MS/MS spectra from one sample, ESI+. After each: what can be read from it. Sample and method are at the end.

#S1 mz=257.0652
71.0490 Th / 42 (C4H7O+)
87.0443 Th / 44 (C4H7O2+)
89.0596 Th / 999 (C4H9O2+)
97.0283 Th / 45 (C5H5O2+)
105.0334 Th / 51 (C7H5O+)
109.0282 Th / 253 (C6H5O2+)
112.9129 Th / 38
113.0231 Th / 45 (C5H5O3+)
123.0436 Th / 63 (C7H7O2+)
133.0856 Th / 597
134.0893 Th / 59
140.0465 Th / 81
151.0969 Th / 54
153.0179 Th / 236 (C7H5O4+)
163.0757 Th / 97
181.0496 Th / 198 (C9H9O4+)
195.1232 Th / 65
228.0695 Th / 49
239.1490 Th / 213
Annotation: Tentative composition C11H13O7+. (p = 0.51). It comes off at 137 s.

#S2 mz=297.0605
67.0783 Th / 50
75.0489 Th / 60
75.0540 Th / 59
81.0332 Th / 150 (C5H5O+)
85.0282 Th / 103 (C4H5O2+)
97.0282 Th / 77 (C5H5O2+)
109.0284 Th / 162 (C6H5O2+)
127.0386 Th / 130 (C6H7O3+)
149.0231 Th / 298 (C8H5O3+)
153.0180 Th / 999 (C7H5O4+)
202.8582 Th / 72
213.0764 Th / 72 (C10H13O5+)
247.0237 Th / 137 (C12H7O6+)
261.9416 Th / 78
291.7459 Th / 74
Annotation: Tentative composition C13H13O8+. (p = 0.85). It comes off at 138 s.

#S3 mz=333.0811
81.0334 Th / 51 (C5H5O+)
85.0283 Th / 48 (C4H5O2+)
109.0285 Th / 44 (C6H5O2+)
127.0388 Th / 115 (C6H7O3+)
149.0598 Th / 111 (C9H9O2+)
153.0180 Th / 999 (C7H5O4+)
154.0216 Th / 55
171.0284 Th / 90 (C7H7O5+)
Annotation: Ion C13H17O10+, likely [M+H]+ of C13H16O10; structure open. (p = 0.98). It comes off at 141 s.

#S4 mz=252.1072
59.0493 Th / 221 (C3H7O+)
69.0335 Th / 115 (C4H5O+)
71.0490 Th / 50 (C4H7O+)
73.0716 Th / 44
80.0167 Th / 47
84.9597 Th / 110
87.0441 Th / 93 (C4H7O2+)
97.0283 Th / 392 (C5H5O2+)
101.0593 Th / 200 (C5H9O2+)
105.0334 Th / 83 (C7H5O+)
109.0286 Th / 57 (C6H5O2+)
111.0440 Th / 370 (C6H7O2+)
120.0568 Th / 999 (C8H8O+•)
125.0227 Th / 66 (C6H5O3+)
129.0547 Th / 54 (C6H9O3+)
133.1010 Th / 59
149.0233 Th / 745 (C8H5O3+)
150.0266 Th / 62
152.0462 Th / 117 (C8H8O3+•)
160.9525 Th / 60
163.0756 Th / 102
164.9858 Th / 255
167.0349 Th / 56
171.0647 Th / 64 (C8H11O4+)
175.0602 Th / 350 (C7H11O5+)
199.0595 Th / 105 (C9H11O5+)
210.9919 Th / 53
Annotation: Ion C9H18NO7+, likely [M+NH4]+ of C9H14O7; structure open. (p = 0.96). It comes off at 142 s.

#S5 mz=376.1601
85.0284 Th / 244 (C4H5O2+)
91.0541 Th / 33
97.0283 Th / 81 (C5H5O2+)
119.0491 Th / 285 (C8H7O+)
127.0391 Th / 33
135.0438 Th / 239 (C8H7O2+)
137.0595 Th / 188 (C8H9O2+)
147.0439 Th / 999 (C9H7O2+)
149.0595 Th / 212 (C9H9O2+)
151.0755 Th / 69 (C9H11O2+)
153.0186 Th / 70 (C7H5O4+)
161.0592 Th / 36
167.0701 Th / 419 (C9H11O3+)
179.0701 Th / 745 (C10H11O3+)
180.0740 Th / 33
Annotation: Ion C16H26NO9+, likely [M+NH4]+ of C16H22O9; structure open. (p = 0.99). It comes off at 142 s.
Possible structures for C16H22O9 [M+NH4]+ (probability): COc1cc(C2OC3OC(CO)C(O)C(O)C3OC2CO)ccc1O, p=0.04 | COc1cc(C2OC2CO)ccc1OC1OC(CO)C(O)C(O)C1O (in silico), p=0.04 | COc1cc(C2OC3C(OC2CO)OC(CO)C(O)C3O)ccc1O, p=0.03 | other, p=0.89

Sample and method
Organisms in the study include: Aspergillaceae sp., Meruliaceae sp.
Acquired on: Q Exactive Plus
Run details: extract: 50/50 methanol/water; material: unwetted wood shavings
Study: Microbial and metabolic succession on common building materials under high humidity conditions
